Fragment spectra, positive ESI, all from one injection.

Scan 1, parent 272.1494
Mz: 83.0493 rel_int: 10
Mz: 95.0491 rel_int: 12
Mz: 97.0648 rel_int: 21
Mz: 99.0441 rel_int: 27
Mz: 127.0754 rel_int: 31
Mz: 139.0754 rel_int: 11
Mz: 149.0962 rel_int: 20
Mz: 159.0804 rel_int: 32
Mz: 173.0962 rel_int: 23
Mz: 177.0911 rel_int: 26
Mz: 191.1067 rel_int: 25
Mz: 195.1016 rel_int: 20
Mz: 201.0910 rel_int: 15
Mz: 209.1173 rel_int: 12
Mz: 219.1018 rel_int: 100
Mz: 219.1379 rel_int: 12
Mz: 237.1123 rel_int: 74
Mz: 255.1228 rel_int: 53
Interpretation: Ion C13H22NO5+, likely [M+NH4]+ of C13H18O5; structure open. Estimated probability 0.95. RT 4.4 min.
Peaks:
- 83.0493: C5H7O+ (C8H15NO4 lost)
- 95.0491: C6H7O+ (C7H15NO4 lost)
- 97.0648: C6H9O+ (C7H13NO4 lost)
- 99.0441: C5H7O2+ (C8H15NO3 lost)
- 139.0754: C8H11O2+ (C5H11NO3 lost)
- 159.0804: C11H11O+ (C2H11NO4 lost)
- 173.0962: C12H13O+ (CH9NO4 lost)
- 177.0911: C11H13O2+ (C2H9NO3 lost)
- 191.1067: C12H15O2+ (CH7NO3 lost)
- 195.1016: C11H15O3+ (C2H7NO2 lost)
- 201.0910: C13H13O2+ (H9NO3 lost)
- 209.1173: C12H17O3+ (CH5NO2 lost)
- 219.1018: C13H15O3+ (2 H2O + NH3 lost)
- 237.1123: C13H17O4+ (H2O + NH3 lost)
- 255.1228: C13H19O5+ (NH3 lost)

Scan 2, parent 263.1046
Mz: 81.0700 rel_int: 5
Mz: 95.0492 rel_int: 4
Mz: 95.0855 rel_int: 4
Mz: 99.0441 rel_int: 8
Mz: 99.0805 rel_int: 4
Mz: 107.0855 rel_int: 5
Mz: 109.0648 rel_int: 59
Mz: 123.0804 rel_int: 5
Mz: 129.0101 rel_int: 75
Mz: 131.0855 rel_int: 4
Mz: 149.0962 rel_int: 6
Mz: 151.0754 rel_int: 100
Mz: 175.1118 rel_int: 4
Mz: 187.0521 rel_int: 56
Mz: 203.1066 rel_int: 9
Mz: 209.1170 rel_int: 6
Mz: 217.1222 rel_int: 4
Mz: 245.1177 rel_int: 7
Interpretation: The ion is C13H20KO3+. This ion alone may not settle the call. Estimated probability 0.93. RT 4.5 min.
Peaks:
- 81.0700: C6H9+ (C7H11KO3 lost)
- 95.0855: C7H11+ (C6H9KO3 lost)
- 99.0441: C5H7O2+ (C8H13KO lost)
- 107.0855: C8H11+ (C5H9KO3 lost)
- 109.0648: C7H9O+ (C6H11KO2 lost)
- 129.0101: C7H6K+ (C6H14O3 lost)
- 151.0754: C9H11O2+ (C4H9KO lost)
- 187.0521: C10H12KO+ (C3H8O2 lost)
- 209.1170: C12H17O3+ (CH3K lost)

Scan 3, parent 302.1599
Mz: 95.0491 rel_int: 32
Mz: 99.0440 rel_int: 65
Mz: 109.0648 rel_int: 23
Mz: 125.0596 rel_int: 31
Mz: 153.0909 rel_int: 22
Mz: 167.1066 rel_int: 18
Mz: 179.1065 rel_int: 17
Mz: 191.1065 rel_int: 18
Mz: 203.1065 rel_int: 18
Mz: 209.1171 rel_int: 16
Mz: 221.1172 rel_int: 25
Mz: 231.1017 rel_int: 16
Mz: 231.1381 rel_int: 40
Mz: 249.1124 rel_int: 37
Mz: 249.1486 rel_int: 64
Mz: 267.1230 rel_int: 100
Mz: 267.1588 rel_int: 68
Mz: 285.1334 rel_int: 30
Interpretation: Ion C14H24NO6+, likely [M+NH4]+ of C14H20O6; structure open. Estimated probability 0.99. RT 4.5 min.
Peaks:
- 95.0491: C6H7O+
- 99.0440: C5H7O2+
- 109.0648: C7H9O+ (C7H15NO5 lost)
- 125.0596: C7H9O2+ (C7H15NO4 lost)
- 179.1065: C11H15O2+ (C3H9NO4 lost)
- 191.1065: C12H15O2+ (C2H9NO4 lost)
- 203.1065: C13H15O2+ (CH9NO4 lost)
- 209.1171: C12H17O3+ (C2H7NO3 lost)
- 221.1172: C13H17O3+ (CH7NO3 lost)
- 231.1017: C14H15O3+ (H9NO3 lost)
- 249.1124: C14H17O4+ (2 H2O + NH3 lost)
- 267.1230: C14H19O5+ (H2O + NH3 lost)
- 285.1334: C14H21O6+ (NH3 lost)

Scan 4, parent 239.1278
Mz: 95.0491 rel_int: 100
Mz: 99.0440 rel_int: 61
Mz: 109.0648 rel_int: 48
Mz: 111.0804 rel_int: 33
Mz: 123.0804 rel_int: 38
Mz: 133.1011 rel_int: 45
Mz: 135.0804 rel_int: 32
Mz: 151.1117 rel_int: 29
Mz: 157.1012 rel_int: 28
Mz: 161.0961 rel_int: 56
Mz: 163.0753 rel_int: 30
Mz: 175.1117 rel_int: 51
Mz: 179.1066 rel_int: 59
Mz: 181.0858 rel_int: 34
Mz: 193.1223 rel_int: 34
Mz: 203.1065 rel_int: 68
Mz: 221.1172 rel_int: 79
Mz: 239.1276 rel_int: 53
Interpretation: Level 3: related to the [M+H-H2O]+ ion of artemisinin, CC1CCC2C(C)C(=O)OC3OC4(C)CCC1C32OO4, with -C2H2 (-26.0157 Da). 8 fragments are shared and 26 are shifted. Ion formula C13H19O4+. The scaffold is a hypothesis. RT 4.5 min.
Peaks:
- 95.0491: C6H7O+ (C7H12O3 lost)
- 99.0440: C5H7O2+ (C8H12O2 lost)
- 109.0648: C7H9O+ (C6H10O3 lost)
- 157.1012: C12H13+ (CH6O4 lost)
- 161.0961: C11H13O+ (C2H6O3 lost)
- 163.0753: C10H11O2+ (C3H8O2 lost)
- 175.1117: C12H15O+ (CH2O2 + H2O lost)
- 179.1066: C11H15O2+ (C2H4O2 lost)
- 181.0858: C10H13O3+ (C3H6O lost)
- 193.1223: C12H17O2+ (CH2O2 lost)
- 203.1065: C13H15O2+ (2 H2O lost)
- 221.1172: C13H17O3+ (H2O lost)
- 239.1276: C13H19O4+ precursor

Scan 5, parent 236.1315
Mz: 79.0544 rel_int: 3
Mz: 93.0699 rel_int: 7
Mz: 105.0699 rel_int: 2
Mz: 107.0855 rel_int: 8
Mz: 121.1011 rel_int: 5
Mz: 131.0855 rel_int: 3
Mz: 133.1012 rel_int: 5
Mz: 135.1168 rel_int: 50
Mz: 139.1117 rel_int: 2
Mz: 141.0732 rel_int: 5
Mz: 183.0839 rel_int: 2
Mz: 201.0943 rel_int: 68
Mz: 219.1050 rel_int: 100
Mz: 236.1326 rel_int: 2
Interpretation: The ion is C10H22NO3S+. Estimated probability 1.00. RT 4.5 min.
Peaks:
- 93.0699: C7H9+ (C3H13NO3S lost)
- 107.0855: C8H11+ (C2H11NO3S lost)
- 135.1168: C10H15+ (H7NO3S lost)
- 141.0732: C8H13S+ (C2H9NO3 lost)
- 201.0943: C10H17O2S+ (H2O + NH3 lost)
- 219.1050: C10H19O3S+ (NH3 lost)
- 236.1326: C10H22NO3S+ precursor

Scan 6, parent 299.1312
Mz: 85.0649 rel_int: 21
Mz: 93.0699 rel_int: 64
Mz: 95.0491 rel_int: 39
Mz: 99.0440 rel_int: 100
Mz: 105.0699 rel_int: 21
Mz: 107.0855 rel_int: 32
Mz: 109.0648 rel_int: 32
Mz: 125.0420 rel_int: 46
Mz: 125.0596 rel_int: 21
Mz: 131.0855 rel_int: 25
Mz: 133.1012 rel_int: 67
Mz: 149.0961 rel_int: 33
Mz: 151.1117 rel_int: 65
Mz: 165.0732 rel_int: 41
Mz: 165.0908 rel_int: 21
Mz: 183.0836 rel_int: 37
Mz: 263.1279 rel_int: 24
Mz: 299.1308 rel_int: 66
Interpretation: The ion is C15H23O4S+. Estimated probability 0.97. RT 4.6 min.
Peaks:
- 85.0649: C5H9O+
- 93.0699: C7H9+
- 95.0491: C6H7O+
- 99.0440: C5H7O2+
- 105.0699: C8H9+ (C7H14O4S lost)
- 107.0855: C8H11+ (C7H12O4S lost)
- 109.0648: C7H9O+ (C8H14O3S lost)
- 125.0420: C7H9S+ (C8H14O4 lost)
- 125.0596: C7H9O2+ (C8H14O2S lost)
- 165.0732: C10H13S+ (C5H10O4 lost)
- 183.0836: C10H15OS+ (C5H8O3 lost)
- 263.1279: C15H19O4+ (H4S lost)
- 299.1308: C15H23O4S+ precursor

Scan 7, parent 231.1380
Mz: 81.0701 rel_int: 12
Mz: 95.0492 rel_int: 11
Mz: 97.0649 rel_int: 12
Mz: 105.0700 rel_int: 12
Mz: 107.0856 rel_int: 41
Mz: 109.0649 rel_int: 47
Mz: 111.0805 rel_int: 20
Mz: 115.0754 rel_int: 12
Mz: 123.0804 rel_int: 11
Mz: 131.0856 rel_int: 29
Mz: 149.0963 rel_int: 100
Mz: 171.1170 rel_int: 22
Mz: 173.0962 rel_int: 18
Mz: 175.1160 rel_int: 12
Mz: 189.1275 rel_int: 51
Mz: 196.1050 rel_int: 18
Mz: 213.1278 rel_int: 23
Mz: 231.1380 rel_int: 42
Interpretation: The ion is C15H19O2+. Estimated probability 1.00. RT 4.6 min.
Peaks:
- 81.0701: C6H9+ (C9H10O2 lost)
- 95.0492: C6H7O+ (C9H12O lost)
- 97.0649: C6H9O+ (C9H10O lost)
- 105.0700: C8H9+ (C7H10O2 lost)
- 107.0856: C8H11+ (C7H8O2 lost)
- 109.0649: C7H9O+ (C8H10O lost)
- 111.0805: C7H11O+ (C8H8O lost)
- 115.0754: C6H11O2+ (C9H8 lost)
- 171.1170: C13H15+ (C2H4O2 lost)
- 173.0962: C12H13O+ (C3H6O lost)
- 189.1275: C13H17O+ (C2H2O lost)
- 213.1278: C15H17O+ (H2O lost)
- 231.1380: C15H19O2+ precursor

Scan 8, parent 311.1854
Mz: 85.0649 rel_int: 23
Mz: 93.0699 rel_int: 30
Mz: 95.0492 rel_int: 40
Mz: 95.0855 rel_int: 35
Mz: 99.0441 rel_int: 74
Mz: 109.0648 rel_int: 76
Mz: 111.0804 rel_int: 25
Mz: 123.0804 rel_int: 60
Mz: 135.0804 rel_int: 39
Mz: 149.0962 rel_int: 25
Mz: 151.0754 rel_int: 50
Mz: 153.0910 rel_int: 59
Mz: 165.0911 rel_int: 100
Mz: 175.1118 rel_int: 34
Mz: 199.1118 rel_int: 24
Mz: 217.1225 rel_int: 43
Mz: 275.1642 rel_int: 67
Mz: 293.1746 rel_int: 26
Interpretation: The ion is C17H27O5+. Estimated probability 0.97. RT 4.6 min.
Peaks:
- 85.0649: C5H9O+
- 93.0699: C7H9+
- 95.0492: C6H7O+
- 95.0855: C7H11+
- 99.0441: C5H7O2+
- 109.0648: C7H9O+
- 111.0804: C7H11O+
- 151.0754: C9H11O2+ (C8H16O3 lost)
- 175.1118: C12H15O+ (C5H12O4 lost)
- 199.1118: C14H15O+ (C3H12O4 lost)
- 217.1225: C14H17O2+ (C3H10O3 lost)
- 275.1642: C17H23O3+ (2 H2O lost)
- 293.1746: C17H25O4+ (H2O lost)

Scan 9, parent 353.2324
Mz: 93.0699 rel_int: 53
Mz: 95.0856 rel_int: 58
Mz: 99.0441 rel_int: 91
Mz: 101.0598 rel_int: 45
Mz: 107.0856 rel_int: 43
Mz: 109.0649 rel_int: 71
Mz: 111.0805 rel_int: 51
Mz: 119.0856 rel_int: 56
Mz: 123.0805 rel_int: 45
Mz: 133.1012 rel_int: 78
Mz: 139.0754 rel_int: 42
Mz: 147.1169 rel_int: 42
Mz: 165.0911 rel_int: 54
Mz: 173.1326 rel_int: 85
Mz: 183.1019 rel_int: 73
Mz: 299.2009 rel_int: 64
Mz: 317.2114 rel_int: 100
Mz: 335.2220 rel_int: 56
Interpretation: Ion C20H33O5+, likely [M+H]+ of C20H32O5; structure open. Estimated probability 0.85. RT 4.6 min.
Peaks:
- 93.0699: C7H9+
- 95.0856: C7H11+
- 99.0441: C5H7O2+
- 101.0598: C5H9O2+
- 107.0856: C8H11+
- 109.0649: C7H9O+
- 111.0805: C7H11O+
- 119.0856: C9H11+
- 139.0754: C8H11O2+
- 173.1326: C13H17+ (C7H16O5 lost)
- 183.1019: C10H15O3+ (C10H18O2 lost)
- 299.2009: C20H27O2+ (3 H2O lost)
- 317.2114: C20H29O3+ (2 H2O lost)
- 335.2220: C20H31O4+ (H2O lost)

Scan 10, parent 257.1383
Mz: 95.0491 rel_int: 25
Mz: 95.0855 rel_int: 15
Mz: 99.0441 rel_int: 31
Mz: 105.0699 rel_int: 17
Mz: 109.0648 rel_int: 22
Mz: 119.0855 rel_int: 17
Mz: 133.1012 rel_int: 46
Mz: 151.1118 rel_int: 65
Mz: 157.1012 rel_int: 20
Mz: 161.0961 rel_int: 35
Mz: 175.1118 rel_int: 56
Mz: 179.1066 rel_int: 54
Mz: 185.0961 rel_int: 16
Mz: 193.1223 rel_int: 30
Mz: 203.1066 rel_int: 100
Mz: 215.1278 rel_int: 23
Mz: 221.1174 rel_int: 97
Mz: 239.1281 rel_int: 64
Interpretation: The ion is C13H21O5+. Estimated probability 1.00. RT 4.6 min.
Peaks:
- 95.0491: C6H7O+ (C7H14O4 lost)
- 95.0855: C7H11+ (C6H10O5 lost)
- 99.0441: C5H7O2+ (C8H14O3 lost)
- 105.0699: C8H9+ (C5H12O5 lost)
- 109.0648: C7H9O+ (C6H12O4 lost)
- 119.0855: C9H11+ (C4H10O5 lost)
- 157.1012: C12H13+ (CH8O5 lost)
- 161.0961: C11H13O+ (C2H8O4 lost)
- 175.1118: C12H15O+ (CH6O4 lost)
- 179.1066: C11H15O2+ (C2H6O3 lost)
- 185.0961: C13H13O+ (H8O4 lost)
- 193.1223: C12H17O2+ (CH2O2 + H2O lost)
- 203.1066: C13H15O2+ (3 H2O lost)
- 215.1278: C11H19O4+ (C2H2O lost)
- 221.1174: C13H17O3+ (2 H2O lost)
- 239.1281: C13H19O4+ (H2O lost)

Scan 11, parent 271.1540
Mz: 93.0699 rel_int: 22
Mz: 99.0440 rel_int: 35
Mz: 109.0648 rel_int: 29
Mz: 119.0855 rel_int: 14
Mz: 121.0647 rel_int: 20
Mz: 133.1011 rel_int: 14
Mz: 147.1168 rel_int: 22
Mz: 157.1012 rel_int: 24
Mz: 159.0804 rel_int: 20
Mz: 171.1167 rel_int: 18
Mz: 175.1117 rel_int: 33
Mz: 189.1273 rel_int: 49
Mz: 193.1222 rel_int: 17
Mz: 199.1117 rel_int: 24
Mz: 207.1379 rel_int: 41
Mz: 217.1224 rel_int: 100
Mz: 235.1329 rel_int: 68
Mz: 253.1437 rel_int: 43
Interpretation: The ion is C14H23O5+. Estimated probability 1.00. RT 4.6 min.
Peaks:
- 93.0699: C7H9+ (C7H14O5 lost)
- 99.0440: C5H7O2+ (C9H16O3 lost)
- 109.0648: C7H9O+ (C7H14O4 lost)
- 119.0855: C9H11+ (C5H12O5 lost)
- 157.1012: C12H13+ (C2H10O5 lost)
- 159.0804: C11H11O+ (C3H12O4 lost)
- 171.1167: C13H15+ (CH8O5 lost)
- 175.1117: C12H15O+ (C2H8O4 lost)
- 189.1273: C13H17O+ (CH6O4 lost)
- 193.1222: C12H17O2+ (C2H6O3 lost)
- 199.1117: C14H15O+ (H8O4 lost)
- 207.1379: C13H19O2+ (CH2O2 + H2O lost)
- 217.1224: C14H17O2+ (3 H2O lost)
- 235.1329: C14H19O3+ (2 H2O lost)
- 253.1437: C14H21O4+ (H2O lost)

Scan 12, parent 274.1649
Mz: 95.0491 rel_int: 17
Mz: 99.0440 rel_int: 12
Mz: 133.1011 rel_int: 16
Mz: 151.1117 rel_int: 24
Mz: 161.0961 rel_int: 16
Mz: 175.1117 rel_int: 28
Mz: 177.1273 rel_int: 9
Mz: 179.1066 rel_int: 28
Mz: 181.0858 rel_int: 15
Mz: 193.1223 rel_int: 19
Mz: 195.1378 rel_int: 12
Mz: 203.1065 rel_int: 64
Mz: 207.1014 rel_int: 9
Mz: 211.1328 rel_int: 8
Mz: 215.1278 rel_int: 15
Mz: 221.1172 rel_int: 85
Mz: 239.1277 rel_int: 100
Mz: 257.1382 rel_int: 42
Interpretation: The ion is C13H24NO5+. Estimated probability 1.00. RT 4.7 min.
Peaks:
- 95.0491: C6H7O+ (C7H17NO4 lost)
- 99.0440: C5H7O2+ (C8H17NO3 lost)
- 161.0961: C11H13O+ (C2H11NO4 lost)
- 175.1117: C12H15O+ (CH9NO4 lost)
- 177.1273: C12H17O+ (CH7NO4 lost)
- 179.1066: C11H15O2+ (C2H9NO3 lost)
- 181.0858: C10H13O3+ (C3H11NO2 lost)
- 193.1223: C12H17O2+ (CH7NO3 lost)
- 195.1378: C12H19O2+ (CH5NO3 lost)
- 203.1065: C13H15O2+ (H9NO3 lost)
- 207.1014: C12H15O3+ (CH9NO2 lost)
- 211.1328: C12H19O3+ (CH5NO2 lost)
- 215.1278: C11H19O4+ (C2H5NO lost)
- 221.1172: C13H17O3+ (2 H2O + NH3 lost)
- 239.1277: C13H19O4+ (H2O + NH3 lost)
- 257.1382: C13H21O5+ (NH3 lost)

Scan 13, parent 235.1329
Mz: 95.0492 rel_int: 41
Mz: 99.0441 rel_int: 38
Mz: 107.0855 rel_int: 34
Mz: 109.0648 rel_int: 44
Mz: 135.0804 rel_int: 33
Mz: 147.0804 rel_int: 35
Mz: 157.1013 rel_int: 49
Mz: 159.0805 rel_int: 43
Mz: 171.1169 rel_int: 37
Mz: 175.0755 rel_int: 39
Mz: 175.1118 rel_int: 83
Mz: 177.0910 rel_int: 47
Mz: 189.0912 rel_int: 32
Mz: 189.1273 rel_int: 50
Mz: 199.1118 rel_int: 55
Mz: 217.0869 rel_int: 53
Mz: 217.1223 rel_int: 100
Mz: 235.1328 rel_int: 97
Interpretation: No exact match. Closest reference: artemisinin, CC1CCC2C(C)C(=O)OC3OC4(C)CCC1C32OO4 ([M+H-H2O]+ 265.1434), shifted by -30.0106 (-CH2O). 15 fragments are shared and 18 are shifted. Ion formula C14H19O3+. Treat the relationship as a lead only. May be an in-source fragment of scan 11. RT 4.7 min.
Peaks:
- 95.0492: C6H7O+ (C8H12O2 lost)
- 99.0441: C5H7O2+ (C9H12O lost)
- 107.0855: C8H11+ (C6H8O3 lost)
- 109.0648: C7H9O+ (C7H10O2 lost)
- 147.0804: C10H11O+ (C4H8O2 lost)
- 157.1013: C12H13+ (C2H6O3 lost)
- 159.0805: C11H11O+ (C3H8O2 lost)
- 171.1169: C13H15+ (CH2O2 + H2O lost)
- 175.1118: C12H15O+ (C2H4O2 lost)
- 177.0910: C11H13O2+ (C3H6O lost)
- 189.0912: C12H13O2+ (C2H6O lost)
- 189.1273: C13H17O+ (CH2O2 lost)
- 199.1118: C14H15O+ (2 H2O lost)
- 217.1223: C14H17O2+ (H2O lost)
- 235.1328: C14H19O3+ precursor

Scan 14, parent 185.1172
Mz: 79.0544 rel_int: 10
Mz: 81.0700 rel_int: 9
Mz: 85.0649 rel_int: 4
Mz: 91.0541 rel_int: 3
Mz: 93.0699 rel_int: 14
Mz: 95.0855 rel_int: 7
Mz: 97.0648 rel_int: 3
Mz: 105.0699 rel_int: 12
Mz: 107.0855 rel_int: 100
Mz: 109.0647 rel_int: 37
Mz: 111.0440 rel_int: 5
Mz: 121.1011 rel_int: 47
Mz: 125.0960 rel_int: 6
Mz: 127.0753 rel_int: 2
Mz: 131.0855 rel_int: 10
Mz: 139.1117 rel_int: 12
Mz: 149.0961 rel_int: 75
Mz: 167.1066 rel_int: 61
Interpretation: Level 3: related to the [M+H]+ ion of Loliolide, CC1(C)CC(O)CC2(C)OC(=O)C=C12, with -C (-12.0000 Da). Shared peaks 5, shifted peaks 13. Formula C10H16O3, [M+H]+. The link is tentative. RT 4.7 min.
Peaks:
- 79.0544: C6H7+ (C4H10O3 lost)
- 81.0700: C6H9+ (C4H8O3 lost)
- 91.0541: C7H7+ (C3H10O3 lost)
- 93.0699: C7H9+ (C3H8O3 lost)
- 95.0855: C7H11+ (C3H6O3 lost)
- 97.0648: C6H9O+ (C4H8O2 lost)
- 105.0699: C8H9+ (C2H8O3 lost)
- 107.0855: C8H11+ (C2H6O3 lost)
- 109.0647: C7H9O+ (C3H8O2 lost)
- 111.0440: C6H7O2+ (C4H10O lost)
- 139.1117: C9H15O+ (CH2O2 lost)

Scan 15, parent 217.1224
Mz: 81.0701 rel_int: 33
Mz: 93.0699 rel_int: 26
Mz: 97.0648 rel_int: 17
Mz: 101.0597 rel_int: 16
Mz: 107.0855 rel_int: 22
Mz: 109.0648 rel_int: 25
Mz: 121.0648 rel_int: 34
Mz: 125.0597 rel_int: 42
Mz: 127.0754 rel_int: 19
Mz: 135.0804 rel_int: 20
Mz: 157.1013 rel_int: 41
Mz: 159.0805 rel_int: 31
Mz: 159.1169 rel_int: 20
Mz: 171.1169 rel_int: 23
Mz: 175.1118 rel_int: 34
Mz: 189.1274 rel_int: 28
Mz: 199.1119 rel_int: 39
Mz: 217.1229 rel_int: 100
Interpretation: The ion is C14H17O2+. Estimated probability 0.99. RT 4.8 min.
Peaks:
- 81.0701: C6H9+ (C8H8O2 lost)
- 93.0699: C7H9+ (C7H8O2 lost)
- 97.0648: C6H9O+ (C8H8O lost)
- 101.0597: C5H9O2+ (C9H8 lost)
- 107.0855: C8H11+ (C6H6O2 lost)
- 109.0648: C7H9O+ (C7H8O lost)
- 125.0597: C7H9O2+ (C7H8 lost)
- 157.1013: C12H13+ (C2H4O2 lost)
- 159.0805: C11H11O+ (C3H6O lost)
- 171.1169: C13H15+ (CH2O2 lost)
- 175.1118: C12H15O+ (C2H2O lost)
- 189.1274: C13H17O+ (CO lost)
- 199.1119: C14H15O+ (H2O lost)
- 217.1229: C14H17O2+ precursor

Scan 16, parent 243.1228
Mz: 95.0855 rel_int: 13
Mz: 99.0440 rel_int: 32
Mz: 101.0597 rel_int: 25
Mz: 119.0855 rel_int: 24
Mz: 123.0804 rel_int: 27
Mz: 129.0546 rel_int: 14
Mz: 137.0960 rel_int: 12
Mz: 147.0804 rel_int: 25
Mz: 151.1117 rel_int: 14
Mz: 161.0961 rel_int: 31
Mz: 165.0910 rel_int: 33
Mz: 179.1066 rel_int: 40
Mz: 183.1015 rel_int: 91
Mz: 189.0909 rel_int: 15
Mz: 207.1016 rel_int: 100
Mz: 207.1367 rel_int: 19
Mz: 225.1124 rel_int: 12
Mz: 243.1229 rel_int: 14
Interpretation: The ion is C12H19O5+. Estimated probability 1.00. RT 4.9 min.
Peaks:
- 95.0855: C7H11+ (C5H8O5 lost)
- 99.0440: C5H7O2+ (C7H12O3 lost)
- 101.0597: C5H9O2+ (C7H10O3 lost)
- 119.0855: C9H11+ (C3H8O5 lost)
- 129.0546: C6H9O3+ (C6H10O2 lost)
- 147.0804: C10H11O+ (C2H8O4 lost)
- 161.0961: C11H13O+ (CH6O4 lost)
- 179.1066: C11H15O2+ (CH2O2 + H2O lost)
- 183.1015: C10H15O3+ (C2H4O2 lost)
- 189.0909: C12H13O2+ (3 H2O lost)
- 207.1016: C12H15O3+ (2 H2O lost)
- 225.1124: C12H17O4+ (H2O lost)
- 243.1229: C12H19O5+ precursor

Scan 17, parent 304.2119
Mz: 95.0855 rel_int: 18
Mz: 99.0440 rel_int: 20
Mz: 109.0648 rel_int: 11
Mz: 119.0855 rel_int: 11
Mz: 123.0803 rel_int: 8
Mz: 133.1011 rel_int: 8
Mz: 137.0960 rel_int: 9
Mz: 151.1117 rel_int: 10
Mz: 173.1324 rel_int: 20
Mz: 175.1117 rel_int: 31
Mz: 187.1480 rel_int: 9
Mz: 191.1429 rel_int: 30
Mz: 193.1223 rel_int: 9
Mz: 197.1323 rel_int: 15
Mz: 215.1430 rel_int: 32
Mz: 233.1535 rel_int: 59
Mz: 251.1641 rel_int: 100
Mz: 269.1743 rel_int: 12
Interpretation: Ion C15H30NO5+, likely [M+NH4]+ of C15H26O5; structure open. Estimated probability 0.86. RT 4.9 min.
Peaks:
- 95.0855: C7H11+
- 99.0440: C5H7O2+
- 109.0648: C7H9O+ (C8H21NO4 lost)
- 119.0855: C9H11+ (C6H19NO5 lost)
- 173.1324: C13H17+ (C2H13NO5 lost)
- 175.1117: C12H15O+ (C3H15NO4 lost)
- 187.1480: C14H19+ (CH11NO5 lost)
- 191.1429: C13H19O+ (C2H11NO4 lost)
- 193.1223: C12H17O2+ (C3H13NO3 lost)
- 215.1430: C15H19O+ (H11NO4 lost)
- 233.1535: C15H21O2+ (H9NO3 lost)
- 251.1641: C15H23O3+ (2 H2O + NH3 lost)
- 269.1743: C15H25O4+ (H2O + NH3 lost)

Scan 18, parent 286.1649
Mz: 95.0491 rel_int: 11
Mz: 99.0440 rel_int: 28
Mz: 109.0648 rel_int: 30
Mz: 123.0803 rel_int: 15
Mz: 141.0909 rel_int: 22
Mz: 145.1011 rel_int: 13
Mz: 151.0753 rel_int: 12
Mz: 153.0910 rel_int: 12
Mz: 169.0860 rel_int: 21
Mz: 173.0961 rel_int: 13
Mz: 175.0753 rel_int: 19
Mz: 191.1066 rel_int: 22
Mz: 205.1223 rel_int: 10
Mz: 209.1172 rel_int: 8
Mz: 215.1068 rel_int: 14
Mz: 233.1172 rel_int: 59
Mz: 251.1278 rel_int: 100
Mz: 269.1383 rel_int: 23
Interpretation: The ion is C14H24NO5+. Estimated probability 1.00. RT 5.0 min.
Peaks:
- 95.0491: C6H7O+ (C8H17NO4 lost)
- 99.0440: C5H7O2+ (C9H17NO3 lost)
- 109.0648: C7H9O+ (C7H15NO4 lost)
- 141.0909: C8H13O2+ (C6H11NO3 lost)
- 151.0753: C9H11O2+ (C5H13NO3 lost)
- 169.0860: C9H13O3+ (C5H11NO2 lost)
- 173.0961: C12H13O+ (C2H11NO4 lost)
- 175.0753: C11H11O2+ (C3H13NO3 lost)
- 191.1066: C12H15O2+ (C2H9NO3 lost)
- 205.1223: C13H17O2+ (CH7NO3 lost)
- 209.1172: C12H17O3+ (C2H7NO2 lost)
- 215.1068: C14H15O2+ (H9NO3 lost)
- 233.1172: C14H17O3+ (2 H2O + NH3 lost)
- 251.1278: C14H19O4+ (H2O + NH3 lost)
- 269.1383: C14H21O5+ (NH3 lost)

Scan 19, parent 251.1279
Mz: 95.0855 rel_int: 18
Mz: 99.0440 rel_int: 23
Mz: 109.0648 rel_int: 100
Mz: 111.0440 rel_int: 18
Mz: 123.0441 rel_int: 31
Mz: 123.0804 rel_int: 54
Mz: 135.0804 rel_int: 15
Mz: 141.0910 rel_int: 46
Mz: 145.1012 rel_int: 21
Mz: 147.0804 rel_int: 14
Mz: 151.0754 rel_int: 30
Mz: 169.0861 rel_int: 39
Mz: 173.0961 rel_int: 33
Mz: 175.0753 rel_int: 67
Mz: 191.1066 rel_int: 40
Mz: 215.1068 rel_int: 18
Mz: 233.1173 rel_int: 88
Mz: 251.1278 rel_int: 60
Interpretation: The ion is C14H19O4+. Estimated probability 1.00. RT 5.0 min.
Peaks:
- 95.0855: C7H11+ (C7H8O4 lost)
- 99.0440: C5H7O2+ (C9H12O2 lost)
- 109.0648: C7H9O+ (C7H10O3 lost)
- 111.0440: C6H7O2+ (C8H12O2 lost)
- 123.0441: C7H7O2+ (C7H12O2 lost)
- 141.0910: C8H13O2+ (C6H6O2 lost)
- 147.0804: C10H11O+ (C4H8O3 lost)
- 151.0754: C9H11O2+ (C5H8O2 lost)
- 169.0861: C9H13O3+ (C5H6O lost)
- 173.0961: C12H13O+ (C2H6O3 lost)
- 175.0753: C11H11O2+ (C3H8O2 lost)
- 191.1066: C12H15O2+ (C2H4O2 lost)
- 215.1068: C14H15O2+ (2 H2O lost)
- 233.1173: C14H17O3+ (H2O lost)
- 251.1278: C14H19O4+ precursor

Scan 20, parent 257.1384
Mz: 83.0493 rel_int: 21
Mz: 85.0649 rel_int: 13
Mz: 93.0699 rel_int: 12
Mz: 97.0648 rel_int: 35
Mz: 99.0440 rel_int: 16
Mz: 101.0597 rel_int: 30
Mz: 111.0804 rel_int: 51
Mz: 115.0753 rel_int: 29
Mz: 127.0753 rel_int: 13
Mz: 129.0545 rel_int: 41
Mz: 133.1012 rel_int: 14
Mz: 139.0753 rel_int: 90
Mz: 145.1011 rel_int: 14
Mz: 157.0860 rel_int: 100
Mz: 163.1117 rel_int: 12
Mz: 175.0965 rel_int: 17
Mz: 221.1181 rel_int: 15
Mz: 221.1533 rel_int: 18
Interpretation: Ion C13H21O5+, likely [M+H]+ of C13H20O5; structure open. Estimated probability 0.85. RT 5.1 min.
Peaks:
- 83.0493: C5H7O+ (C8H14O4 lost)
- 85.0649: C5H9O+ (C8H12O4 lost)
- 93.0699: C7H9+ (C6H12O5 lost)
- 97.0648: C6H9O+ (C7H12O4 lost)
- 99.0440: C5H7O2+ (C8H14O3 lost)
- 101.0597: C5H9O2+ (C8H12O3 lost)
- 111.0804: C7H11O+ (C6H10O4 lost)
- 115.0753: C6H11O2+ (C7H10O3 lost)
- 129.0545: C6H9O3+ (C7H12O2 lost)
- 139.0753: C8H11O2+ (C5H10O3 lost)
- 157.0860: C8H13O3+ (C5H8O2 lost)
- 163.1117: C11H15O+ (C2H6O4 lost)
- 175.0965: C8H15O4+ (C5H6O lost)
- 221.1181: C13H17O3+ (2 H2O lost)

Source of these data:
Source given for the study: environmental samples
MS platform: Q Exactive
Study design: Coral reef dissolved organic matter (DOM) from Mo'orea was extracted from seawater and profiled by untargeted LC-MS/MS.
Method: Q Exactive LC-MS/MS, PPL extract
Setting: coral reef, Mo'orea
Material: seawater DOM (PPL extract)
Project: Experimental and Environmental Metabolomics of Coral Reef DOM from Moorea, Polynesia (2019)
